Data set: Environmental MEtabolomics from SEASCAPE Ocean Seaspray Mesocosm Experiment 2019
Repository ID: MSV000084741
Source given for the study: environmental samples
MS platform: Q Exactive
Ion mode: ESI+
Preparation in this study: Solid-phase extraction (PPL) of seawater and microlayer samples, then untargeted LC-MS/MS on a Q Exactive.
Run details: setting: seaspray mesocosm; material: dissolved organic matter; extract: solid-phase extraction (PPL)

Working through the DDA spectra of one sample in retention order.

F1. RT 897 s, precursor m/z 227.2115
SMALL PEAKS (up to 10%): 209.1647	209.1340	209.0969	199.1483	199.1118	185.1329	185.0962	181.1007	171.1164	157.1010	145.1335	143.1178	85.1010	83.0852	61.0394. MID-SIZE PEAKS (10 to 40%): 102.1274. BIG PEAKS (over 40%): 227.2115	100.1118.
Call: Ion C13H27N2O+, likely [M+H]+ of C13H26N2O; structure open.
Candidates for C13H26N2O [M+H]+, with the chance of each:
1-cyclohexyl-3-(3-methylpentan-2-yl)urea, CCC(C)C(C)NC(=O)NC1CCCCC1 (0.09)
1-cyclohexyl-3-(3,3-dimethylbutan-2-yl)urea, CC(NC(=O)NC1CCCCC1)C(C)(C)C (0.06)
none of these (0.85)
Fragment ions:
m/z 227.2115 C13H27N2O+ (precursor)
m/z 145.1335 C7H17N2O+ loss of C6H10
m/z 143.1178 C7H15N2O+ loss of C6H12
m/z 102.1274 C6H16N+ loss of C7H11NO
m/z 100.1118 C6H14N+ loss of C7H13NO
m/z 85.1010 C6H13+ loss of C7H14N2O
m/z 83.0852 C6H11+ loss of C7H16N2O

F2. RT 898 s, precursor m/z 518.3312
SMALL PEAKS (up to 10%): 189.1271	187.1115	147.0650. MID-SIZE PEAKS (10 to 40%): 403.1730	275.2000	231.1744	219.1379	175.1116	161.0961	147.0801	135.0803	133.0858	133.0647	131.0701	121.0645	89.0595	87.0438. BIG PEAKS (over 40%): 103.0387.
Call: Ion C26H48NO9+, likely [M+NH4]+ of C26H44O9; structure open.
Fragment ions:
m/z 275.2000 C18H27O2+
m/z 231.1744 C16H23O+
m/z 219.1379 C14H19O2+
m/z 189.1271 C13H17O+
m/z 187.1115 C13H15O+
m/z 175.1116 C12H15O+
m/z 161.0961 C11H13O+
m/z 147.0801 C10H11O+
m/z 147.0650 C6H11O4+
m/z 135.0803 C9H11O+
m/z 133.0858 C6H13O3+
m/z 133.0647 C9H9O+
m/z 131.0701 C6H11O3+
m/z 121.0645 C8H9O+
m/z 103.0387 C4H7O3+
m/z 89.0595 C4H9O2+
m/z 87.0438 C4H7O2+

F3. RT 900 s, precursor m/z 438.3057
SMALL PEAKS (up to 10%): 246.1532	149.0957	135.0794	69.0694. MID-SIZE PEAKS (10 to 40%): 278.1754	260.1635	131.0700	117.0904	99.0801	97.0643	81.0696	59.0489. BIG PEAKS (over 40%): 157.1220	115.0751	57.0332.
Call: Ion C21H44NO8+, likely [M+NH4]+ of C21H40O8; structure open.
Fragment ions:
m/z 157.1220 C9H17O2+
m/z 149.0957 C10H13O+
m/z 135.0794 C9H11O+
m/z 131.0700 C6H11O3+
m/z 117.0904 C6H13O2+
m/z 115.0751 C6H11O2+
m/z 99.0801 C6H11O+
m/z 97.0643 C6H9O+
m/z 81.0696 C6H9+
m/z 69.0694 C5H9+
m/z 59.0489 C3H7O+
m/z 57.0332 C3H5O+

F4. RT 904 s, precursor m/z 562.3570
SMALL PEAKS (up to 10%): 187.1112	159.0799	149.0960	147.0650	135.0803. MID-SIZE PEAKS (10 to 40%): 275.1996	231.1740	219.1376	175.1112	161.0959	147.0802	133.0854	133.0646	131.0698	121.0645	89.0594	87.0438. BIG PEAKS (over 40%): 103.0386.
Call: Ion C28H52NO10+, likely [M+NH4]+ of C28H48O10; structure open. Likely class: Benzene and substituted derivatives.
Fragment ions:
m/z 275.1996 C18H27O2+
m/z 231.1740 C16H23O+
m/z 219.1376 C14H19O2+
m/z 187.1112 C13H15O+
m/z 175.1112 C12H15O+
m/z 161.0959 C11H13O+
m/z 159.0799 C11H11O+
m/z 149.0960 C10H13O+
m/z 147.0802 C10H11O+
m/z 147.0650 C6H11O4+
m/z 135.0803 C9H11O+
m/z 133.0854 C6H13O3+
m/z 133.0646 C9H9O+
m/z 131.0698 C6H11O3+
m/z 121.0645 C8H9O+
m/z 103.0386 C4H7O3+
m/z 89.0594 C4H9O2+
m/z 87.0438 C4H7O2+

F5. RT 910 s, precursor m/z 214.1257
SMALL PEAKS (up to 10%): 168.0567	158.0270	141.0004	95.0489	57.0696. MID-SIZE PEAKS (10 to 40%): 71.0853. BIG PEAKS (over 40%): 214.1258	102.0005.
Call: Ion formula C11H20NOS+; adduct and structure open. Likely class: Heteroaromatic compounds.
Fragment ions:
m/z 214.1258 C11H20NOS+ (precursor)
m/z 102.0005 C3H4NOS+ loss of C8H16
m/z 71.0853 C5H11+ loss of C6H9NOS
m/z 57.0696 C4H9+ loss of C7H11NOS

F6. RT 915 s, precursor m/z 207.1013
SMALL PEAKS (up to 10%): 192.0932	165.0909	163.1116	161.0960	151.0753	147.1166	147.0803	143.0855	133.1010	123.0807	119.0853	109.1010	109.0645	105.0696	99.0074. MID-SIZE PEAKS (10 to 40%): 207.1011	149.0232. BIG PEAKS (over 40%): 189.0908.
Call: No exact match. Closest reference: 1-acetyl-2,4-dimethoxybenzene, COc1ccc(C(C)=O)c(OC)c1 ([M+H]+ 181.0859), shifted by +26.0157 (+C2H2). So [M+H]+ of C12H14O3. Suggests C2H2 more (two carbons and a double bond). The formula is firmer than the structure.
Fragment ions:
m/z 207.1011 C12H15O3+ (precursor)
m/z 189.0908 C12H13O2+ loss of H2O
m/z 165.0909 C10H13O2+ loss of C2H2O
m/z 161.0960 C11H13O+ loss of CH2O2
m/z 151.0753 C9H11O2+ loss of C3H4O
m/z 147.0803 C10H11O+ loss of C2H4O2
m/z 105.0696 C8H9+ loss of C4H6O3

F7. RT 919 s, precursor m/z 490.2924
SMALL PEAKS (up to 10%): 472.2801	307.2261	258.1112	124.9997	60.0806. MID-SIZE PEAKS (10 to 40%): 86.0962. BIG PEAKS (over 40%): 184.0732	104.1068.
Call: Lipid: LPC 16:3 (C24H44NO7P, [M+H]+).
Fragment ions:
m/z 184.0732 C5H15NO4P+
m/z 124.9997 C2H6O4P+
m/z 104.1068 C5H14NO+
m/z 86.0962 C5H12N+

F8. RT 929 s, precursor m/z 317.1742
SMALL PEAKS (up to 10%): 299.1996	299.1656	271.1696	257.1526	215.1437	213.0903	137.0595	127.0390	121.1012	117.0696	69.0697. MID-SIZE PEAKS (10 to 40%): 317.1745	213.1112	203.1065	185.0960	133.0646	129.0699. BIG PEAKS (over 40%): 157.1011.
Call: Ion C19H25O4+, likely [M+H]+ of C19H24O4; structure open.
Fragment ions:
m/z 317.1745 C19H25O4+ (precursor)
m/z 271.1696 C18H23O2+ loss of CH2O2
m/z 257.1526 C17H21O2+ loss of C2H4O2
m/z 215.1437 C15H19O+ loss of C4H6O3
m/z 213.1112 C11H17O4+ loss of C8H8
m/z 213.0903 C14H13O2+ loss of C5H12O2
m/z 203.1065 C13H15O2+ loss of C6H10O2
m/z 185.0960 C13H13O+ loss of C6H12O3
m/z 157.1011 C12H13+ loss of C7H12O4
m/z 137.0595 C8H9O2+ loss of C11H16O2
m/z 133.0646 C9H9O+ loss of C10H16O3
m/z 129.0699 C10H9+ loss of C9H16O4
m/z 127.0390 C6H7O3+ loss of C13H18O
m/z 121.1012 C9H13+ loss of C10H12O4
m/z 117.0696 C9H9+
m/z 69.0697 C5H9+

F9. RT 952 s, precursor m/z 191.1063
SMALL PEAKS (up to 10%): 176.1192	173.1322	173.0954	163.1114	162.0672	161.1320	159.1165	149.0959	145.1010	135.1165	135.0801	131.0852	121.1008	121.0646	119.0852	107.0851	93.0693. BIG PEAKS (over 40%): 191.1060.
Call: Ion formula C12H15O2+; adduct and structure open.
Fragment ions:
m/z 191.1060 C12H15O2+ (precursor)
m/z 173.0954 C12H13O+ loss of H2O
m/z 163.1114 C11H15O+ loss of CO
m/z 162.0672 C10H10O2+•
m/z 149.0959 C10H13O+ loss of C2H2O
m/z 145.1010 C11H13+ loss of CH2O2
m/z 135.1165 C10H15+ loss of C2O2
m/z 135.0801 C9H11O+ loss of C3H4O
m/z 131.0852 C10H11+ loss of C2H4O2
m/z 121.1008 C9H13+ loss of C3H2O2
m/z 121.0646 C8H9O+ loss of C4H6O
m/z 119.0852 C9H11+ loss of C3H4O2
m/z 107.0851 C8H11+ loss of C4H4O2
m/z 93.0693 C7H9+ loss of C5H6O2

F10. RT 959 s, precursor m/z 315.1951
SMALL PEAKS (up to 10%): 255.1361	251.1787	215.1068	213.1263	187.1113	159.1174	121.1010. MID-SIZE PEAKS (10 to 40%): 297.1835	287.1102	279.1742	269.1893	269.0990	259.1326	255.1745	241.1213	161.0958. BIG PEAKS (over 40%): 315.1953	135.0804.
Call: Ion formula C20H27O3+; adduct and structure open.
Fragment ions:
m/z 315.1953 C20H27O3+ (precursor)
m/z 297.1835 C20H25O2+ loss of H2O
m/z 279.1742 C20H23O+ loss of 2 H2O
m/z 269.1893 C19H25O+ loss of CH2O2
m/z 259.1326 C16H19O3+ loss of C4H8
m/z 255.1745 C18H23O+ loss of C2H4O2
m/z 251.1787 C19H23+ loss of CH2O2 + H2O
m/z 241.1213 C16H17O2+ loss of C4H10O
m/z 215.1068 C14H15O2+ loss of C6H12O
m/z 213.1263 C15H17O+ loss of C5H10O2
m/z 187.1113 C13H15O+ loss of C7H12O2
m/z 161.0958 C11H13O+ loss of C9H14O2
m/z 159.1174 C12H15+ loss of C8H12O3
m/z 135.0804 C9H11O+ loss of C11H16O2
m/z 121.1010 C9H13+ loss of C11H14O3

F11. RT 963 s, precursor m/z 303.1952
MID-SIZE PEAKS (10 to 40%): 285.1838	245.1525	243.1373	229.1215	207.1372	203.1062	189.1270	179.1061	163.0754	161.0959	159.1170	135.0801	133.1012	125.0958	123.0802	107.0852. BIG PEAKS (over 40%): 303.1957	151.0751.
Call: Ion formula C19H27O3+; adduct and structure open.
Fragment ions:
m/z 303.1957 C19H27O3+ (precursor)
m/z 285.1838 C19H25O2+ loss of H2O
m/z 245.1525 C16H21O2+ loss of C3H6O
m/z 243.1373 C16H19O2+ loss of C3H8O
m/z 229.1215 C15H17O2+ loss of C4H10O
m/z 207.1372 C13H19O2+ loss of C6H8O
m/z 203.1062 C13H15O2+ loss of C6H12O
m/z 189.1270 C13H17O+ loss of C6H10O2
m/z 179.1061 C11H15O2+ loss of C8H12O
m/z 163.0754 C10H11O2+ loss of C9H16O
m/z 161.0959 C11H13O+ loss of C8H14O2
m/z 159.1170 C12H15+ loss of C7H12O3
m/z 151.0751 C9H11O2+ loss of C10H16O
m/z 135.0801 C9H11O+ loss of C10H16O2
m/z 133.1012 C10H13+ loss of C9H14O3
m/z 125.0958 C8H13O+ loss of C11H14O2
m/z 123.0802 C8H11O+ loss of C11H16O2
m/z 107.0852 C8H11+ loss of C11H16O3

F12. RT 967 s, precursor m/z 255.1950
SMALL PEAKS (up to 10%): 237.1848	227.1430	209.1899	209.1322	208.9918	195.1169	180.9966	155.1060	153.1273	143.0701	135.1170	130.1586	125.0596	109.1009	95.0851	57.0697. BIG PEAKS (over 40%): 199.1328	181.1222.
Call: Ion formula C15H27O3+; adduct and structure open.
Fragment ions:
m/z 209.1899 C14H25O+ loss of CH2O2
m/z 199.1328 C11H19O3+ loss of C4H8
m/z 181.1222 C11H17O2+ loss of C4H10O
m/z 153.1273 C10H17O+ loss of C5H10O2
m/z 143.0701 C7H11O3+ loss of C8H16
m/z 125.0596 C7H9O2+ loss of C8H18O

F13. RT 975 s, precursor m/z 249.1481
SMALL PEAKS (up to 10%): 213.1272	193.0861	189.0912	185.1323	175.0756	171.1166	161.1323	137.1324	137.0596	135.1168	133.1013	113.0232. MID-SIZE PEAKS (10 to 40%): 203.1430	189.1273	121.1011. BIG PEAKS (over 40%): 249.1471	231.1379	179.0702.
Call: Ion C15H21O3+, likely [M+H]+ of C15H20O3; structure open.
Fragment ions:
m/z 249.1471 C15H21O3+ (precursor)
m/z 231.1379 C15H19O2+ loss of H2O
m/z 213.1272 C15H17O+ loss of 2 H2O
m/z 203.1430 C14H19O+ loss of CH2O2
m/z 193.0861 C11H13O3+ loss of C4H8
m/z 189.1273 C13H17O+ loss of C2H4O2
m/z 189.0912 C12H13O2+ loss of C3H8O
m/z 185.1323 C14H17+ loss of CH2O2 + H2O
m/z 179.0702 C10H11O3+ loss of C5H10
m/z 175.0756 C11H11O2+ loss of C4H10O
m/z 171.1166 C13H15+ loss of C2H6O3
m/z 137.1324 C10H17+ loss of C5H4O3
m/z 133.1013 C10H13+ loss of C5H8O3
m/z 121.1011 C9H13+ loss of C6H8O3
m/z 113.0232 C5H5O3+ loss of C10H16

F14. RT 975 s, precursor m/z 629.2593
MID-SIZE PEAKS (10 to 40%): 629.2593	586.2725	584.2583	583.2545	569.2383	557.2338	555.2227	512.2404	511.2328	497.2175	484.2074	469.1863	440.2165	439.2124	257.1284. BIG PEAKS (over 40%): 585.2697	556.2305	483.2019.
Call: Ion C34H37N4O8+, likely [M+H]+ of C34H36N4O8; structure open. Likely class: Tetrapyrroles and derivatives.
Fragment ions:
m/z 629.2593 C34H37N4O8+ (precursor)
m/z 585.2697 C33H37N4O6+ loss of CO2
m/z 583.2545 C33H35N4O6+ loss of CH2O2
m/z 569.2383 C32H33N4O6+ loss of C2H4O2
m/z 555.2227 C31H31N4O6+ loss of C3H6O2
m/z 497.2175 C29H29N4O4+ loss of C5H8O4
m/z 484.2074 C25H30N3O7+ loss of C9H7NO
m/z 483.2019 C28H27N4O4+ loss of C6H10O4
m/z 439.2124 C27H27N4O2+ loss of C7H10O6
m/z 257.1284 C15H17N2O2+

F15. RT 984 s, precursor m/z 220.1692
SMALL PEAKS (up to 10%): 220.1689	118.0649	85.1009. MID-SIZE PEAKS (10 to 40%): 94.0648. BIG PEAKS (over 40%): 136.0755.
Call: Ion C14H22NO+, likely [M+H]+ of C14H21NO; structure open.
Fragment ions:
m/z 220.1689 C14H22NO+ (precursor)
m/z 136.0755 C8H10NO+ loss of C6H12
m/z 94.0648 C6H8N+ loss of C8H14O

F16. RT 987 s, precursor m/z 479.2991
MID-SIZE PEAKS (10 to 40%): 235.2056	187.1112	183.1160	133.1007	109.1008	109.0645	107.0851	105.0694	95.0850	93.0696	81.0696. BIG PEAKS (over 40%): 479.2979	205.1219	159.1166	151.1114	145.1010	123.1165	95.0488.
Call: Ion formula C27H43O7+; adduct and structure open.
Fragment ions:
m/z 479.2979 C27H43O7+ (precursor)
m/z 235.2056 C16H27O+
m/z 205.1219 C13H17O2+
m/z 187.1112 C13H15O+
m/z 183.1160 C14H15+
m/z 159.1166 C12H15+
m/z 151.1114 C10H15O+
m/z 145.1010 C11H13+
m/z 133.1007 C10H13+
m/z 123.1165 C9H15+
m/z 109.1008 C8H13+
m/z 109.0645 C7H9O+
m/z 107.0851 C8H11+
m/z 105.0694 C8H9+
m/z 95.0850 C7H11+
m/z 95.0488 C6H7O+
m/z 93.0696 C7H9+
m/z 81.0696 C6H9+

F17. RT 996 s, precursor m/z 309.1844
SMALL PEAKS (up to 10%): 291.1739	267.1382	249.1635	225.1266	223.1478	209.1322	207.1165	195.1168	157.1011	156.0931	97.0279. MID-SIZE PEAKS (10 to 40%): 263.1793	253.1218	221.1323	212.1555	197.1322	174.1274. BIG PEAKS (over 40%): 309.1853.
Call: Ion formula C21H25O2+; adduct and structure open.
Fragment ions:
m/z 309.1853 C21H25O2+ (precursor)
m/z 291.1739 C21H23O+ loss of H2O
m/z 267.1382 C18H19O2+ loss of C3H6
m/z 263.1793 C20H23+ loss of CH2O2
m/z 253.1218 C17H17O2+ loss of C4H8
m/z 249.1635 C19H21+ loss of C2H4O2
m/z 225.1266 C16H17O+ loss of C5H8O
m/z 223.1478 C17H19+ loss of C4H6O2
m/z 221.1323 C17H17+ loss of C4H8O2
m/z 212.1555 C16H20+•
m/z 209.1322 C16H17+ loss of C5H8O2
m/z 207.1165 C16H15+ loss of C5H10O2
m/z 197.1322 C15H17+ loss of C6H8O2
m/z 195.1168 C15H15+ loss of C6H10O2
m/z 157.1011 C12H13+ loss of C9H12O2
m/z 156.0931 C12H12+•
m/z 97.0279 C5H5O2+

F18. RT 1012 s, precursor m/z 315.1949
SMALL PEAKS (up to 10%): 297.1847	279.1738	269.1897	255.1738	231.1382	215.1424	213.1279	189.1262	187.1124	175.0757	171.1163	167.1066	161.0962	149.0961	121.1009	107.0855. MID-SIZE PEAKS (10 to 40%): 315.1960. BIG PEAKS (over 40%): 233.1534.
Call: Ion formula C20H27O3+; adduct and structure open.
Fragment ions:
m/z 315.1960 C20H27O3+ (precursor)
m/z 297.1847 C20H25O2+ loss of H2O
m/z 269.1897 C19H25O+ loss of CH2O2
m/z 255.1738 C18H23O+ loss of C2H4O2
m/z 233.1534 C15H21O2+ loss of C5H6O
m/z 215.1424 C15H19O+ loss of C5H8O2
m/z 167.1066 C10H15O2+ loss of C10H12O
m/z 149.0961 C10H13O+ loss of C10H14O2
m/z 121.1009 C9H13+ loss of C11H14O3

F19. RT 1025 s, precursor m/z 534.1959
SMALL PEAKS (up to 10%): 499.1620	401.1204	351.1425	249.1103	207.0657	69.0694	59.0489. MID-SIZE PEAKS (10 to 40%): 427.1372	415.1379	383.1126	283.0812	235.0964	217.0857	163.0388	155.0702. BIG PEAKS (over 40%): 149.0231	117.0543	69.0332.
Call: Ion C26H32NO11+, likely [M+NH4]+ of C26H28O11; structure open.
Fragment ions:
m/z 427.1372 C23H23O8+ loss of C3H9NO3
m/z 415.1379 C22H23O8+ loss of C4H9NO3
m/z 383.1126 C21H19O7+ loss of C5H13NO4
m/z 351.1425 C18H23O7+ loss of C8H9NO4
m/z 283.0812 C13H15O7+
m/z 235.0964 C13H15O4+
m/z 217.0857 C13H13O3+
m/z 207.0657 C11H11O4+
m/z 163.0388 C9H7O3+
m/z 155.0702 C8H11O3+
m/z 149.0231 C8H5O3+
m/z 117.0543 C5H9O3+
m/z 69.0694 C5H9+
m/z 69.0332 C4H5O+
m/z 59.0489 C3H7O+

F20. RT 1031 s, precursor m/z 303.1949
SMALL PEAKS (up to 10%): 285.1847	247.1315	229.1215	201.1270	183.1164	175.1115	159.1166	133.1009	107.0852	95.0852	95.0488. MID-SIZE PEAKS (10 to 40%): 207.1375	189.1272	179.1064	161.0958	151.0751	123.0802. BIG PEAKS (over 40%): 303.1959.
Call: Ion formula C19H27O3+; adduct and structure open.
Fragment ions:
m/z 303.1959 C19H27O3+ (precursor)
m/z 285.1847 C19H25O2+ loss of H2O
m/z 247.1315 C15H19O3+ loss of C4H8
m/z 229.1215 C15H17O2+ loss of C4H10O
m/z 207.1375 C13H19O2+ loss of C6H8O
m/z 201.1270 C14H17O+ loss of C5H10O2
m/z 189.1272 C13H17O+ loss of C6H10O2
m/z 183.1164 C14H15+ loss of C5H12O3
m/z 179.1064 C11H15O2+ loss of C8H12O
m/z 175.1115 C12H15O+ loss of C7H12O2
m/z 161.0958 C11H13O+ loss of C8H14O2
m/z 159.1166 C12H15+ loss of C7H12O3
m/z 151.0751 C9H11O2+ loss of C10H16O
m/z 133.1009 C10H13+ loss of C9H14O3
m/z 123.0802 C8H11O+ loss of C11H16O2
m/z 107.0852 C8H11+ loss of C11H16O3
m/z 95.0852 C7H11+
m/z 95.0488 C6H7O+
